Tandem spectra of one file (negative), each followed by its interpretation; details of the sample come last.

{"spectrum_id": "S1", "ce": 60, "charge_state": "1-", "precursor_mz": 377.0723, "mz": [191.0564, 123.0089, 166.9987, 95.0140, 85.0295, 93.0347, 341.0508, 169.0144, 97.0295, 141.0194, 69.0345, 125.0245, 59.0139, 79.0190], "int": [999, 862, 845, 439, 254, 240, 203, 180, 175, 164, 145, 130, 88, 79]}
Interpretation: Peaks explained: 191.0564 C7H11O6-, 95.0140 C5H3O2-, 93.0347 C6H5O-, 85.0295 C4H5O2-. The ion is C14H17O12-. Retention 90 s.

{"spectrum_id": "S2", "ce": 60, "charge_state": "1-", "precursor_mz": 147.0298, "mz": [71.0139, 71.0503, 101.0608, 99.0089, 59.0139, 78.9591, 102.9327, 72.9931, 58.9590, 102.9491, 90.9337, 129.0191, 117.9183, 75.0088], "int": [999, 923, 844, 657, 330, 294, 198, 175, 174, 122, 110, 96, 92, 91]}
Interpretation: The ion is C5H7O5-. Retention 88 s.

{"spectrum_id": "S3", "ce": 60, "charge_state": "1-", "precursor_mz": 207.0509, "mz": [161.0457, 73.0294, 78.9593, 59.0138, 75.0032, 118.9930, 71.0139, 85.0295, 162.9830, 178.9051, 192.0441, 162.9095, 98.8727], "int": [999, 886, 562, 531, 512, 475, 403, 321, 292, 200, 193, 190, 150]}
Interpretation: Fragments: 161.0457 C6H9O5-, 73.0294 C3H5O2-, 71.0139 C3H3O2-, 59.0138 C2H3O2-. The ion is C7H11O7-. Retention 95 s.

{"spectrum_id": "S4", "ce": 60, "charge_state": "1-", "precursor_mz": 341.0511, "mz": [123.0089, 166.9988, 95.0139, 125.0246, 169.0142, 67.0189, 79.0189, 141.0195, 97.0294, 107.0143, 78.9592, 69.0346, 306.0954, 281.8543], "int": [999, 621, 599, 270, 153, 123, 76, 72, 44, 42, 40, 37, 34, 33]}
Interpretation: Main product ions: 169.0142 C7H5O5-, 141.0195 C6H5O4-, 125.0246 C6H5O3-, 95.0139 C5H3O2-, 79.0189 C5H3O-, 67.0189 C4H3O-. Best ion formula, uncertain: C14H13O10-. Retention 92 s.

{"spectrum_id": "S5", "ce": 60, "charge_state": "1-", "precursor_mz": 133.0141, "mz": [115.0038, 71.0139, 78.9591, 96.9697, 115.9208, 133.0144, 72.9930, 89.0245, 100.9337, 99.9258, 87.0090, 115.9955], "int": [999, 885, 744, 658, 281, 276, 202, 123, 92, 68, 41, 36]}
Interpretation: Assigned ions: 115.0038 C4H3O4-, 89.0245 C3H5O3-, 87.0090 C3H3O3-, 72.9930 C2HO3-, 71.0139 C3H3O2-. The ion is C4H5O5-. Retention 94 s.

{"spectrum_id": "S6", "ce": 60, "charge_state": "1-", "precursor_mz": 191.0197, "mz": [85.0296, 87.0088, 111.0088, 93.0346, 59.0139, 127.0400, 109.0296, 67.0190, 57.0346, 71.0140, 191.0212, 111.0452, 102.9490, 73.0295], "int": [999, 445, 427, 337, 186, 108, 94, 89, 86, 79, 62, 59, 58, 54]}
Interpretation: Peaks explained: 87.0088 C3H3O3-, 85.0296 C4H5O2-. Tentative: Citric acid (C6H8O7, [M-H]-), O=C(O)CC(O)(CC(=O)O)C(=O)O, or a close isomer. Class: Organic acids and derivatives > Carboxylic acids and derivatives. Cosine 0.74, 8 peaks. Retention 91 s.

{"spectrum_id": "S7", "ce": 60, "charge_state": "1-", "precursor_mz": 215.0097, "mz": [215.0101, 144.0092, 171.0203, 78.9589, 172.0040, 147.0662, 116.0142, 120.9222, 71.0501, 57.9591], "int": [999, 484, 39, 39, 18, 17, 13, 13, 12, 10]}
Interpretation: Likely formula C10H4N2O4 ([M-H]-, ion C10H3N2O4-). Retention 91 s.
Structure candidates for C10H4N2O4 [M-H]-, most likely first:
pyrrolo[3,4-f]isoindole-1,3,5,7-tetrone, O=c1[nH]c(=O)c2cc3c(=O)[nH]c(=O)c3cc12, p=49%
pyrrolo[3,4-e]isoindole-1,3,6,8-tetrone, O=c1[nH]c(=O)c2c1ccc1c(=O)[nH]c(=O)c12, p=11%
3,5-diiminofuro[3,4-f][2]benzofuran-1,7-dione, N=c1oc(=O)c2cc3c(=O)oc(=N)c3cc12, p=4%
other, p=36%

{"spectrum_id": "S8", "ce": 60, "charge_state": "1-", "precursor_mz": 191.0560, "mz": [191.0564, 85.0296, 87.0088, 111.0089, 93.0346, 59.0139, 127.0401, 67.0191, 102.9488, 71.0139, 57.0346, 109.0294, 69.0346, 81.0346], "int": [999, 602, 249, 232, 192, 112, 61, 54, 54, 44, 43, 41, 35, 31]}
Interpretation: Main product ions: 87.0088 C3H3O3-, 85.0296 C4H5O2-. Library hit: Quinic acid; C7H12O6; [M-H]-; O=C(O)C1(O)CC(O)C(O)C(O)C1. Belongs to Organic oxygen compounds / Organooxygen compounds. Retention 93 s.

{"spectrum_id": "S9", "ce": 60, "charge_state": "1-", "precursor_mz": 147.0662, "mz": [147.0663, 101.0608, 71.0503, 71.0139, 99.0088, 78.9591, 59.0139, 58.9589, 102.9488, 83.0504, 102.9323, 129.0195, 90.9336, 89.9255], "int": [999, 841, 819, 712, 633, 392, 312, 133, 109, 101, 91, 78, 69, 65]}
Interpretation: The ion is C6H11O4-. Retention 94 s.

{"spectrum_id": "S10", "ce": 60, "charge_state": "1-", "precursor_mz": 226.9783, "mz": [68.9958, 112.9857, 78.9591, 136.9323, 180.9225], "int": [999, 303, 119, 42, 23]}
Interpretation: Fragment formulas: 112.9857 C2F3O2-, 68.9958 CF3-. The ion is C4HF6O4-. Class: Carboxylic acids and derivatives. Retention 89 s.

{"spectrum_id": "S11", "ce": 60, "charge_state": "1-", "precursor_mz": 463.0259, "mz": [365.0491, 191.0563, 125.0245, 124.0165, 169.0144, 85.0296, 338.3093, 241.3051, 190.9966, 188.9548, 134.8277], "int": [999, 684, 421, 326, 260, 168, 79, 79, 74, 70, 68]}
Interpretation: Fragments: 365.0491 C9H18O13P-, 191.0563 C7H11O6-. Best formula C9H22O17P2 as [M-H]-; not identified further. Retention 92 s.

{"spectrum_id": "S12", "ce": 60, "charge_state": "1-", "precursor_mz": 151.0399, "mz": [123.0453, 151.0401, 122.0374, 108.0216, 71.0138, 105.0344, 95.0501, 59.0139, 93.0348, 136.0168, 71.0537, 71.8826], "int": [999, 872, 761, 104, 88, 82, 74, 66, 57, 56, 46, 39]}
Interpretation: Assigned ions: 123.0453 C7H7O2-, 105.0344 C7H5O-, 95.0501 C6H7O-, 71.0138 C3H3O2-. The ion is C8H7O3-. Retention 88 s.

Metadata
Source: Quercus ilex
MS platform: Thermo Q Exactive Orbitrap
Study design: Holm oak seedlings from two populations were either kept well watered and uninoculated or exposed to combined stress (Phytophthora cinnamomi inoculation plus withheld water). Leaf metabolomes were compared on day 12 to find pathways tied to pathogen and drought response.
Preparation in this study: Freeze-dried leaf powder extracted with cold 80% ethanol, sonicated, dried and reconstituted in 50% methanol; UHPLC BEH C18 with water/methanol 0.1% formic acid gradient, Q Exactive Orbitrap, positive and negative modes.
Method: negative mode
Time: day 12
Material: leaf
Treatment: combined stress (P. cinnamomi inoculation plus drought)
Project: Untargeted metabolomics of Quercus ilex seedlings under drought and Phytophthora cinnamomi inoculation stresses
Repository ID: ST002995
